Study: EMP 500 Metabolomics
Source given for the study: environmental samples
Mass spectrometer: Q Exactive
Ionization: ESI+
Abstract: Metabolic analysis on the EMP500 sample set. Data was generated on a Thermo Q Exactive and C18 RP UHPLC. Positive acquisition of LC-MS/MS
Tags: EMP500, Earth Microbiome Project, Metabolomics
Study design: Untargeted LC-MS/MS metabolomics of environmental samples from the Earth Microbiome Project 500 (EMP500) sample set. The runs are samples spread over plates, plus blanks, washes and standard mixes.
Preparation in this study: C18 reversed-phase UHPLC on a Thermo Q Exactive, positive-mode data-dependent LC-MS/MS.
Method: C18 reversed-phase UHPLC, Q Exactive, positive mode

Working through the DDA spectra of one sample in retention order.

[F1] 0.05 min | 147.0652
• (55.055 8) (C4H7+ loss of C2H4O4)
• (57.034 13) (C3H5O+ loss of C3H6O3)
• (61.029 13) (C2H5O2+ loss of C4H6O2)
• (69.034 100) (C4H5O+ loss of C2H6O3)
• (71.049 18) (C4H7O+ loss of C2H4O3)
• (83.049 35) (C5H7O+ loss of CH2O2 + H2O)
• (85.029 45) (C4H5O2+ loss of C2H6O2)
• (87.044 11) (C4H7O2+ loss of C2H4O2)
• (88.953 8)
• (103.039 42) (C4H7O3+ loss of C2H4O)
• (111.044 19) (C6H7O2+ loss of 2 H2O)
• (123.965 18)
• (124.015 41)
• (147.065 91) (C6H11O4+ precursor)
Interpretation: Composition C6H11O4+; not identified further.

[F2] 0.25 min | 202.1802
• (57.070 1)
• (62.060 16) (C2H8NO+)
• (85.065 3) (C5H9O+)
• (102.091 47) (C5H12NO+)
• (103.095 1)
• (123.117 2) (C9H15+ loss of C2H9NO2)
• (146.118 2) (C7H16NO2+ loss of C4H8)
• (202.180 100) (C11H24NO2+ precursor)
Interpretation: Level 2: 4-Hydroxy-1-(2-hydroxyethyl)-2,2,6,6-tetramethylpiperidine | C11H23NO2 | [M+H]+ | CC1(C)CC(O)CC(C)(C)N1CCO

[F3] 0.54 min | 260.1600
• (72.081 5) (C4H10N+)
• (75.056 5) (C2H7N2O+)
• (84.045 5) (C4H6NO+)
• (86.097 100) (C5H12N+)
• (138.056 4) (C7H8NO2+)
• (143.118 43) (C7H15N2O+)
• (147.077 7) (C5H11N2O3+)
• (157.134 15) (C8H17N2O+)
• (171.113 16) (C8H15N2O2+ loss of C3H7NO2)
• (184.145 4) (C9H18N3O+ loss of C2H4O3)
• (185.129 4) (C9H17N2O2+ loss of C2H5NO2)
• (197.129 9) (C10H17N2O2+ loss of CH5NO2)
• (237.909 14)
• (242.151 11)
Interpretation: Ion C11H22N3O4+, likely [M+H]+ of C11H21N3O4; structure open.

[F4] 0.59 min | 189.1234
• (56.965 6)
• (69.034 4)
• (75.056 6) (C2H7N2O+)
• (83.049 6) (C5H7O+)
• (86.097 100) (C5H12N+)
• (101.060 5) (C5H9O2+ loss of C3H8N2O)
• (111.044 7) (C6H7O2+ loss of C2H10N2O)
• (129.055 5) (C6H9O3+ loss of C2H8N2)
• (132.102 60) (C6H14NO2+ loss of C2H3NO)
• (139.039 5)
• (143.071 4)
• (143.118 47) (C7H15N2O+ loss of CH2O2)
• (166.944 4)
• (189.125 4) (C8H17N2O3+ precursor)
Interpretation: Ion C8H17N2O3+, likely [M+H]+ of C8H16N2O3; structure open. Likely class: Carboxylic acids and derivatives.
Candidates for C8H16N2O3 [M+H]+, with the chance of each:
  Gly-Ile, CCC(C)C(NC(=O)CN)C(=O)O 15%
  Gly-Leu, CC(C)CC(NC(=O)CN)C(=O)O 12%
  other 73%

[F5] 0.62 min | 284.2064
• (70.065 5)
• (73.029 6) (C3H5O2+)
• (89.060 100) (C4H9O2+)
• (133.086 54) (C6H13O3+)
• (151.097 4) (C6H15O4+)
• (177.112 8)
• (239.149 74) (C10H23O6+ loss of C2H7N)
Interpretation: Ion C12H30NO6+, likely [M+NH4]+ of C12H26O6; structure open. Likely class: Organooxygen compounds.
Candidates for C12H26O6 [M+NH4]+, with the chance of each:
  3,6,9,12,15-Pentaoxaheptadecan-1-ol, CCOCCOCCOCCOCCOCCO 54%
  other 46%

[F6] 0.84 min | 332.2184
• (72.081 37) (C4H10N+)
• (75.888 3)
• (86.097 100) (C5H12N+)
• (149.060 3)
• (185.165 44) (C10H21N2O+)
• (199.180 16) (C11H23N2O+)
• (213.160 13) (C11H21N2O2+)
• (223.038 3)
• (228.931 3)
• (235.110 3)
• (236.998 3)
• (308.899 10)
• (314.207 3)
Interpretation: Ion C15H30N3O5+, likely [M+H]+ of C15H29N3O5; structure open.
Candidates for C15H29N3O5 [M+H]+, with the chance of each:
  Leu-Val-Thr, CC(C)CC(N)C(=O)NC(C(=O)NC(C(=O)O)C(C)O)C(C)C 9%
  Ile-Val-Thr, CCC(C)C(N)C(=O)NC(C(=O)NC(C(=O)O)C(C)O)C(C)C 3%
  other 88%

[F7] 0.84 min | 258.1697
• (58.066 82) (C3H8N+)
• (81.070 7) (C6H9+)
• (84.081 5) (C5H10N+)
• (84.960 2)
• (123.117 33) (C9H15+)
• (140.143 5) (C9H18N+)
• (258.170 100) (C13H24NO4+ precursor)
Interpretation: Composition C13H24NO4+; not identified further.

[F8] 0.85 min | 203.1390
• (62.061 32) (C2H8NO+)
• (69.034 28) (C4H5O+)
• (72.081 69) (C4H10N+)
• (83.049 50) (C5H7O+)
• (84.960 13)
• (86.097 41) (C5H12N+)
• (102.091 67) (C5H12NO+)
• (111.044 83) (C6H7O2+ loss of C3H12N2O)
• (125.060 15) (C7H9O2+ loss of C2H10N2O)
• (132.102 100) (C6H14NO2+ loss of C3H5NO)
• (142.087 12) (C7H12NO2+ loss of C2H7NO)
• (143.118 14) (C7H15N2O+ loss of C2H4O2)
• (144.102 37) (C7H14NO2+ loss of C2H5NO)
• (148.977 15)
Interpretation: Composition C9H19N2O3+; not identified further.

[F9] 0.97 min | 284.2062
• (73.029 4) (C3H5O2+)
• (89.060 100) (C4H9O2+)
• (107.070 3)
• (133.086 72) (C6H13O3+)
• (151.097 4)
• (177.113 13)
• (195.124 4)
• (239.149 88) (C10H23O6+ loss of C2H7N)
• (240.153 4)
Interpretation: Ion C12H30NO6+, likely [M+NH4]+ of C12H26O6; structure open. Likely class: Organooxygen compounds.
Candidates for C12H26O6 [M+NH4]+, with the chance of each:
  3,6,9,12,15-Pentaoxaheptadecan-1-ol, CCOCCOCCOCCOCCOCCO 54%
  other 46%

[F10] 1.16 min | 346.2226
• (62.061 5) (C2H8NO+)
• (72.081 2)
• (81.070 5) (C6H9+)
• (84.081 2)
• (102.091 100) (C5H12NO+)
• (123.117 22) (C9H15+)
• (128.108 3)
• (145.050 6) (C6H9O4+)
• (346.222 49) (C17H32NO6+ precursor)
Interpretation: Composition C17H32NO6+; not identified further.

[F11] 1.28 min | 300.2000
• (70.065 62)
• (84.960 5)
• (86.097 6)
• (89.060 100) (C4H9O2+)
• (102.091 44)
• (116.071 9)
• (123.117 5) (C9H15+)
• (133.086 56) (C6H13O3+)
• (141.103 31)
• (169.097 8)
• (177.112 8)
• (195.005 5)
• (229.155 47)
• (283.175 34) (C12H27O7+ loss of NH3)
Interpretation: Composition C12H30NO7+; not identified further. Likely class: Organooxygen compounds.

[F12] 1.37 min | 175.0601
• (55.055 23) (C4H7+)
• (69.034 100) (C4H5O+)
• (83.049 82) (C5H7O+ loss of C2H4O4)
• (85.029 47) (C4H5O2+ loss of C3H6O3)
• (87.044 58) (C4H7O2+ loss of C3H4O3)
• (92.900 29)
• (106.992 33)
• (111.044 32) (C6H7O2+ loss of CH2O2 + H2O)
• (115.039 25) (C5H7O3+ loss of C2H4O2)
• (125.003 86)
• (129.055 38) (C6H9O3+ loss of CH2O2)
• (133.927 41)
• (147.065 60) (C6H11O4+ loss of CO)
• (151.938 98)
Interpretation: Composition C7H11O5+; not identified further.
Candidates, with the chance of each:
  O=COC1COC2C(O)COC12 as [M+H]+ 29%
  O=COC(CO)C1OCC(O)C1O as [M+H-H2O]+ 6%
  [2-(3,4-dihydroxyoxolan-2-yl)-2-hydroxyethyl] formate, O=COCC(O)C1OCC(O)C1O as [M+H-H2O]+ 3%
  other 62%

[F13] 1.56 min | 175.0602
• (69.034 100) (C4H5O+)
• (83.049 69) (C5H7O+ loss of C2H4O4)
• (85.028 29) (C4H5O2+ loss of C3H6O3)
• (87.044 43) (C4H7O2+ loss of C3H4O3)
• (92.900 22)
• (99.080 25)
• (103.039 22) (C4H7O3+ loss of C3H4O2)
• (106.992 30)
• (111.044 34) (C6H7O2+ loss of CH2O2 + H2O)
• (125.003 61)
• (129.055 26) (C6H9O3+ loss of CH2O2)
• (133.927 27)
• (147.065 42) (C6H11O4+ loss of CO)
• (151.937 74)
Interpretation: Composition C7H11O5+; not identified further.
Candidates, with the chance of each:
  O=COC1COC2C(O)COC12 as [M+H]+ 29%
  O=COC(CO)C1OCC(O)C1O as [M+H-H2O]+ 6%
  [2-(3,4-dihydroxyoxolan-2-yl)-2-hydroxyethyl] formate, O=COCC(O)C1OCC(O)C1O as [M+H-H2O]+ 3%
  other 62%

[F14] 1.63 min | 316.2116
• (62.060 6) (C2H8NO+)
• (81.070 6) (C6H9+)
• (84.081 3)
• (102.091 100) (C5H12NO+)
• (103.095 2)
• (115.039 4)
• (123.117 22) (C9H15+)
• (128.107 4)
• (316.212 41) (C16H30NO5+ precursor)
Interpretation: Ion C16H30NO5+, likely [M+H]+ of C16H29NO5; structure open. Likely class: Fatty Acyls.
Candidates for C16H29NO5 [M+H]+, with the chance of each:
  COC(=O)CCC(=O)OCCN1C(C)(C)CC(O)CC1(C)C 11%
  CC1(C)CC(OC(=O)CCCC(=O)O)CC(C)(C)N1CCO (in silico) 3%
  COC(=O)CCC(=O)OC1CC(C)(C)N(CCO)C(C)(C)C1 (in silico) 3%
  other 83%

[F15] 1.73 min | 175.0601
• (69.034 100) (C4H5O+)
• (83.049 78) (C5H7O+ loss of C2H4O4)
• (85.029 31) (C4H5O2+ loss of C3H6O3)
• (87.044 46) (C4H7O2+ loss of C3H4O3)
• (92.900 25)
• (99.044 23) (C5H7O2+ loss of C2H4O3)
• (106.992 32)
• (111.044 33) (C6H7O2+ loss of CH2O2 + H2O)
• (125.002 51)
• (129.055 27) (C6H9O3+ loss of CH2O2)
• (132.044 31)
• (133.927 34)
• (147.065 39) (C6H11O4+ loss of CO)
• (151.938 87)
Interpretation: Composition C7H11O5+; not identified further.
Candidates, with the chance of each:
  O=COC1COC2C(O)COC12 as [M+H]+ 29%
  O=COC(CO)C1OCC(O)C1O as [M+H-H2O]+ 6%
  [2-(3,4-dihydroxyoxolan-2-yl)-2-hydroxyethyl] formate, O=COCC(O)C1OCC(O)C1O as [M+H-H2O]+ 3%
  other 62%

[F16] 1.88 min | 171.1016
• (55.055 52) (C4H7+)
• (69.070 10) (C5H9+)
• (72.045 9)
• (83.086 100) (C6H11+ loss of C3H4O3)
• (88.953 10)
• (89.071 14)
• (93.070 12) (C7H9+ loss of C2H6O3)
• (97.101 7) (C7H13+ loss of C2H2O3)
• (107.086 29) (C8H11+ loss of CH2O2 + H2O)
• (111.081 40) (C7H11O+ loss of C2H4O2)
• (125.096 38) (C8H13O+ loss of CH2O2)
• (130.966 16)
• (148.977 35)
• (153.091 9) (C9H13O2+ loss of H2O)
Interpretation: Composition C9H15O3+; not identified further.

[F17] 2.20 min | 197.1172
• (93.070 9) (C7H9+)
• (95.049 3) (C6H7O+)
• (105.070 5) (C8H9+ loss of C3H8O3)
• (107.086 33) (C8H11+ loss of C3H6O3)
• (119.086 3) (C9H11+ loss of C2H6O3)
• (121.065 4) (C8H9O+ loss of C3H8O2)
• (133.101 31) (C10H13+ loss of CH2O2 + H2O)
• (135.117 57) (C10H15+ loss of CH2O3)
• (137.096 4) (C9H13O+ loss of C2H4O2)
• (151.112 5) (C10H15O+ loss of CH2O2)
• (161.096 29) (C11H13O+ loss of 2 H2O)
• (179.107 100) (C11H15O2+ loss of H2O)
• (180.110 4)
• (197.117 100) (C11H17O3+ precursor)
Interpretation: Neutral formula C11H16O3 ([M+H]+); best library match Loliolide, SMILES CC1(C)CC(O)CC2(C)OC(=O)C=C12. (Organoheterocyclic compounds / Benzofurans)

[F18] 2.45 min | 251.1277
• (97.028 5) (C5H5O2+)
• (109.101 9) (C8H13+)
• (123.080 5) (C8H11O+)
• (145.101 8) (C11H13+)
• (149.060 14) (C9H9O2+)
• (153.055 6) (C8H9O3+ loss of C6H10O)
• (167.106 6) (C10H15O2+ loss of C4H4O2)
• (173.096 8) (C12H13O+ loss of C2H6O3)
• (177.055 15) (C10H9O3+ loss of C4H10O)
• (187.112 5) (C13H15O+ loss of CH2O2 + H2O)
• (191.107 8) (C12H15O2+ loss of C2H4O2)
• (195.065 46) (C10H11O4+ loss of C4H8)
• (233.117 25) (C14H17O3+ loss of H2O)
• (251.128 100) (C14H19O4+ precursor)
Interpretation: Ion C14H19O4+, likely [M+H]+ of C14H18O4; structure open.

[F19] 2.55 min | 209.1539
• (84.960 63)
• (107.086 19) (C8H11+)
• (109.065 35) (C7H9O+)
• (121.028 44)
• (123.081 23) (C8H11O+ loss of C5H10O)
• (143.997 25)
• (150.066 51)
• (151.112 22) (C10H15O+ loss of C3H6O)
• (153.091 100) (C9H13O2+ loss of C4H8)
• (168.077 25)
• (173.132 25) (C13H17+ loss of 2 H2O)
• (191.107 21)
• (191.143 80) (C13H19O+ loss of H2O)
• (209.154 67) (C13H21O2+ precursor)
Interpretation: Composition C13H21O2+; not identified further.
Candidates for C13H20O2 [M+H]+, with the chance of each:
  CC(=O)C=CC12OC1(C)CCCC2(C)C 7%
  hydroxy-beta-ionone, CC(=O)C=CC1=C(C)CC(O)CC1(C)C 3%
  other 90%

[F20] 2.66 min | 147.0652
• (55.055 12) (C4H7+ loss of C2H4O4)
• (57.034 11) (C3H5O+ loss of C3H6O3)
• (61.029 10) (C2H5O2+ loss of C4H6O2)
• (69.034 100) (C4H5O+ loss of C2H6O3)
• (71.049 19) (C4H7O+ loss of C2H4O3)
• (83.049 43) (C5H7O+ loss of CH2O2 + H2O)
• (85.029 50) (C4H5O2+ loss of C2H6O2)
• (87.044 13) (C4H7O2+ loss of C2H4O2)
• (103.039 43) (C4H7O3+ loss of C2H4O)
• (111.044 18) (C6H7O2+ loss of 2 H2O)
• (123.965 52)
• (124.015 89)
• (142.026 11)
• (147.065 86) (C6H11O4+ precursor)
Interpretation: Composition C6H11O4+; not identified further.
Candidates, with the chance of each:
  Isosorbide, OC1COC2C(O)COC12 as [M+H]+ 21%
  1,5-anhydro-glucitol, OCC1OCC(O)C(O)C1O as [M+H-H2O]+ 8%
  Arabino-2-deoxyhexose, OCC1OC(O)CC(O)C1O as [M+H-H2O]+ 7%
  2-[(1R)-1,2-dihydroxyethyl]oxolane-3,4-diol, OCC(O)C1OCC(O)C1O as [M+H-H2O]+ 5%
  5-[(1R)-1,2-dihydroxyethyl]oxolane-2,4-diol, OCC(O)C1OC(O)CC1O as [M+H-H2O]+ 3%
  other 56%

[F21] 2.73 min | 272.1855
• (57.070 7) (C4H9+)
• (58.066 15) (C3H8N+)
• (81.070 12) (C6H9+)
• (85.065 4)
• (100.039 41) (C4H6NO2+)
• (115.039 100) (C5H7O3+)
• (123.117 45) (C9H15+)
• (132.066 47) (C5H10NO3+)
• (172.097 13) (C8H14NO3+)
• (184.097 5) (C9H14NO3+ loss of C5H12O)
• (195.102 12) (C11H15O3+ loss of C3H11NO)
• (216.123 25) (C10H18NO4+ loss of C4H8)
• (254.174 5) (C14H24NO3+ loss of H2O)
• (272.185 5) (C14H26NO4+ precursor)
Interpretation: Ion C14H26NO4+, likely [M+H]+ of C14H25NO4; structure open. Likely class: Fatty Acyls.
Candidates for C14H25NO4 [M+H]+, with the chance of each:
  COC(=O)CCC(=O)N1C(C)(C)CC(O)CC1(C)C (in silico) 18%
  COC(=O)CCC(=O)OC1CC(C)(C)NC(C)(C)C1 3%
  other 79%

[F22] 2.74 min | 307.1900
• (81.070 13) (C6H9+)
• (95.086 18) (C7H11+)
• (109.065 24) (C7H9O+)
• (109.102 21) (C8H13+)
• (113.060 13) (C6H9O2+)
• (121.101 22) (C9H13+)
• (123.081 10) (C8H11O+)
• (135.081 23) (C9H11O+)
• (149.061 20) (C9H9O2+)
• (151.075 42) (C9H11O2+)
• (207.139 25) (C13H19O2+)
• (271.170 10) (C18H23O2+ loss of 2 H2O)
• (289.179 39) (C18H25O3+ loss of H2O)
• (307.190 100) (C18H27O4+ precursor)
Interpretation: Composition C18H27O4+; not identified further.

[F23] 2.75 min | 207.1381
• (69.034 8) (C4H5O+)
• (71.049 55) (C4H7O+)
• (84.960 33)
• (102.970 7)
• (105.070 5) (C8H9+)
• (109.065 15) (C7H9O+ loss of C6H10O)
• (123.080 11) (C8H11O+ loss of C5H8O)
• (125.986 7)
• (137.096 100) (C9H13O+ loss of C4H6O)
• (143.997 15)
• (147.117 8) (C11H15+ loss of C2H4O2)
• (149.096 18) (C10H13O+ loss of C3H6O)
• (165.127 12) (C11H17O+ loss of C2H2O)
• (207.138 28) (C13H19O2+ precursor)
Interpretation: Composition C13H19O2+; not identified further.

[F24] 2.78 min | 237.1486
• (93.070 3) (C7H9+)
• (99.044 4) (C5H7O2+)
• (109.065 4) (C7H9O+)
• (121.065 5) (C8H9O+)
• (131.086 3) (C10H11+)
• (135.080 4) (C9H11O+)
• (137.060 5) (C8H9O2+)
• (139.075 3) (C8H11O2+ loss of C6H10O)
• (159.117 25) (C12H15+ loss of C2H6O3)
• (163.075 8) (C10H11O2+ loss of C4H10O)
• (177.127 8) (C12H17O+ loss of C2H4O2)
• (181.086 15) (C10H13O3+ loss of C4H8)
• (219.138 8) (C14H19O2+ loss of H2O)
• (237.149 100) (C14H21O3+ precursor)
Interpretation: Composition C14H21O3+; not identified further.

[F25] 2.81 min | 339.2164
• (81.070 32) (C6H9+)
• (93.070 23) (C7H9+)
• (95.086 20) (C7H11+)
• (97.065 100) (C6H9O+)
• (109.064 37) (C7H9O+)
• (119.086 31) (C9H11+)
• (123.081 23) (C8H11O+)
• (133.101 25) (C10H13+)
• (137.060 67) (C8H9O2+)
• (137.096 56) (C9H13O+)
• (161.096 23) (C11H13O+)
• (303.195 33) (C19H27O3+ loss of 2 H2O)
• (321.205 42) (C19H29O4+ loss of H2O)
• (339.214 29) (C19H31O5+ precursor)
Interpretation: Composition C19H31O5+; not identified further.

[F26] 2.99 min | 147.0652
• (57.034 11) (C3H5O+ loss of C3H6O3)
• (61.029 11) (C2H5O2+ loss of C4H6O2)
• (64.928 12)
• (69.034 100) (C4H5O+ loss of C2H6O3)
• (71.049 18) (C4H7O+ loss of C2H4O3)
• (83.049 34) (C5H7O+ loss of CH2O2 + H2O)
• (85.029 36) (C4H5O2+ loss of C2H6O2)
• (87.044 11) (C4H7O2+ loss of C2H4O2)
• (103.039 35) (C4H7O3+ loss of C2H4O)
• (111.044 19) (C6H7O2+ loss of 2 H2O)
• (119.086 12)
• (123.965 62)
• (124.015 70)
• (147.065 77) (C6H11O4+ precursor)
Interpretation: Composition C6H11O4+; not identified further.
Candidates, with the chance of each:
  Isosorbide, OC1COC2C(O)COC12 as [M+H]+ 21%
  1,5-anhydro-glucitol, OCC1OCC(O)C(O)C1O as [M+H-H2O]+ 8%
  Arabino-2-deoxyhexose, OCC1OC(O)CC(O)C1O as [M+H-H2O]+ 7%
  2-[(1R)-1,2-dihydroxyethyl]oxolane-3,4-diol, OCC(O)C1OCC(O)C1O as [M+H-H2O]+ 5%
  5-[(1R)-1,2-dihydroxyethyl]oxolane-2,4-diol, OCC(O)C1OC(O)CC1O as [M+H-H2O]+ 3%
  other 56%

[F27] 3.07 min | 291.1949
• (69.070 6) (C5H9+)
• (81.070 6) (C6H9+)
• (93.070 12) (C7H9+)
• (95.086 12) (C7H11+)
• (107.086 12) (C8H11+)
• (109.065 14) (C7H9O+)
• (119.086 5) (C9H11+)
• (121.101 31) (C9H13+)
• (133.102 5) (C10H13+)
• (149.097 11) (C10H13O+)
• (167.107 100) (C10H15O2+)
• (233.155 12)
• (273.185 19) (C18H25O2+ loss of H2O)
• (291.195 26) (C18H27O3+ precursor)
Interpretation: Composition C18H27O3+; not identified further.

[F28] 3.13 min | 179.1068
• (56.965 35)
• (58.066 12)
• (73.029 54) (C3H5O2+)
• (91.054 11) (C7H7+ loss of C4H8O2)
• (95.049 100) (C6H7O+ loss of C5H8O)
• (95.086 14) (C7H11+ loss of C4H4O2)
• (97.991 14)
• (119.049 23) (C8H7O+ loss of C3H8O)
• (133.101 16) (C10H13+ loss of CH2O2)
• (137.096 30) (C9H13O+ loss of C2H2O)
• (151.112 40) (C10H15O+ loss of CO)
• (155.975 11)
• (161.096 13) (C11H13O+ loss of H2O)
• (179.107 70) (C11H15O2+ precursor)
Interpretation: Composition C11H15O2+; not identified further.

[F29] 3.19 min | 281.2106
• (71.049 43) (C4H7O+)
• (81.070 24) (C6H9+)
• (85.065 20) (C5H9O+)
• (99.081 61) (C6H11O+)
• (107.085 18) (C8H11+)
• (119.086 18) (C9H11+)
• (121.065 22) (C8H9O+)
• (125.096 23) (C8H13O+)
• (159.117 29)
• (177.128 66) (C12H17O+)
• (183.138 26) (C11H19O2+ loss of C6H10O)
• (245.190 19) (C17H25O+ loss of 2 H2O)
• (263.201 99) (C17H27O2+ loss of H2O)
• (281.210 100) (C17H29O3+ precursor)
Interpretation: Composition C17H29O3+; not identified further.

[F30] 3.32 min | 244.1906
• (69.070 11) (C5H9+)
• (81.070 13) (C6H9+)
• (83.086 15) (C6H11+)
• (93.070 11) (C7H9+)
• (95.086 8) (C7H11+)
• (107.086 8) (C8H11+)
• (109.101 8) (C8H13+)
• (111.080 6) (C7H11O+)
• (121.101 8) (C9H13+)
• (149.133 33) (C11H17+ loss of C2H9NO3)
• (159.117 7) (C12H15+ loss of CH11NO3)
• (166.159 21) (C11H20N+ loss of C2H6O3)
• (167.143 15) (C11H19O+ loss of C2H7NO2)
• (212.165 100) (C12H22NO2+ loss of CH4O)
Interpretation: Composition C13H26NO3+; not identified further. Likely class: Fatty Acyls.

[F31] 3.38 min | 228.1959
• (55.055 17) (C4H7+)
• (67.055 29) (C5H7+)
• (69.070 19) (C5H9+)
• (81.070 48) (C6H9+)
• (83.086 40) (C6H11+)
• (95.086 100) (C7H11+)
• (97.101 30) (C7H13+)
• (107.086 13) (C8H11+)
• (109.101 68) (C8H13+)
• (119.086 19) (C9H11+)
• (133.101 24) (C10H13+ loss of C3H13NO2)
• (163.940 14)
• (175.148 70) (C13H19+ loss of 2 H2O + NH3)
• (193.159 32) (C13H21O+ loss of H2O + NH3)
Interpretation: Composition C13H26NO2+; not identified further. Likely class: Fatty Acyls.

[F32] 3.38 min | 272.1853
• (81.070 7) (C6H9+)
• (95.086 10) (C7H11+)
• (107.086 6) (C8H11+)
• (109.101 13) (C8H13+)
• (121.101 6) (C9H13+)
• (125.096 5) (C8H13O+)
• (139.075 6) (C8H11O2+)
• (149.132 6) (C11H17+)
• (195.138 100) (C12H19O2+ loss of C2H7NO2)
• (196.142 6)
• (223.170 9)
• (241.179 5)
• (255.159 52) (C14H23O4+ loss of NH3)
• (255.195 8)
Interpretation: Composition C14H26NO4+; not identified further.

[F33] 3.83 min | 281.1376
• (57.034 11) (C3H5O+)
• (61.029 10) (C2H5O2+)
• (69.034 42) (C4H5O+)
• (81.034 4) (C5H5O+)
• (83.049 11) (C5H7O+)
• (85.029 12) (C4H5O2+)
• (91.039 8) (C3H7O3+)
• (107.086 57) (C8H11+)
• (111.044 9) (C6H7O2+)
• (119.086 9) (C9H11+)
• (129.055 10) (C6H9O3+)
• (135.080 100) (C9H11O+)
• (136.084 4)
• (147.065 6) (C6H11O4+)
Interpretation: Composition C15H21O5+; not identified further.
Candidates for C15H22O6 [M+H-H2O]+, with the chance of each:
  Cc1ccc(C2OC(CO)C(O)C(C(O)CO)O2)cc1C 27%
  Cc1ccc(C2OCC(O)C(C(O)C(O)CO)O2)cc1C 9%
  Cc1ccc(C2OCC(O)C(C(O)C(O)CO)O2)c(C)c1 7%
  other 57%
